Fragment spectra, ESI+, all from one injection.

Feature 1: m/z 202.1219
91.0540	11	C7H7+
96.0803	2	C6H10N+
98.0596	1	C5H8NO+
102.0909	1	C5H12NO+
105.0697	9	C8H9+
110.0600	3	C6H8NO+
111.0676	4
117.0696	3	C9H9+
118.0646	1	C8H8N+
124.0756	9	C7H10NO+
129.0690	2	C10H9+
131.0851	1	C10H11+
135.0911	1
143.0853	5	C11H11+
145.1003	2	C11H13+
146.0956	2	C10H12N+
157.1008	3	C12H13+
160.0754	7	C10H10NO+
160.1115	1	C11H14N+
174.0904	1	C11H12NO+
174.1271	6	C12H16N+
175.1219	1
178.9742	1
184.0739	1
184.1102	1
185.0776	2
185.0952	2	C13H13O+
202.1215	100	C13H16NO+ (precursor)
What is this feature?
Ion formula C13H16NO+; adduct and structure open. Observed at 3.3 min.

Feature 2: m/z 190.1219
80.0495	1
91.0539	4	C7H7+
96.0441	1	C5H6NO+
103.0539	1	C8H7+
105.0693	2	C8H9+
106.0648	1
117.0694	2	C9H9+
119.0847	1	C9H11+
120.0803	1	C8H10N+
121.9655	3
131.0488	18	C9H7O+
131.0852	4	C10H11+
134.0597	2	C8H8NO+
134.0955	1
144.0802	1	C10H10N+
145.0643	1	C10H9O+
145.1006	6	C11H13+
147.0795	1
148.0751	5	C9H10NO+
148.1117	2	C10H14N+
159.0797	1
162.0896	1
162.1271	2	C11H16N+
172.1113	2	C12H14N+
173.0808	1
173.0955	4	C12H13O+
175.0987	2	C11H13NO+•
190.1218	100	C12H16NO+ (precursor)
Annotation?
Ion C12H16NO+, likely [M+H]+ of C12H15NO; structure open. Observed at 3.3 min.

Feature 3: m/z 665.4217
86.0963	35	C5H12N+
169.1331	100	C9H17N2O+
197.1280	47	C10H17N2O2+
231.1695	6	C11H23N2O3+
310.2119	4	C16H28N3O3+
328.2219	51	C16H30N3O4+
435.2590	5	C22H35N4O5+
506.3307	4
534.3286	4
Identity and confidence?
Ion C33H57N6O8+, likely [M+H]+ of C33H56N6O8; structure open. Likely class: Polypeptides. Observed at 3.4 min.

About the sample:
Species: Homo sapiens
Mass spectrometer: Q Exactive
Preparation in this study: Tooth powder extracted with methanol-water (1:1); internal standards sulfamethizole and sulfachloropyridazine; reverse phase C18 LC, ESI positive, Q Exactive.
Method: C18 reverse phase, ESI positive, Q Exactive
Material: tooth powder
Clinical group: no disease reported
Extract: methanol-water (1:1)
Title: phase2 1000 teeth
Repository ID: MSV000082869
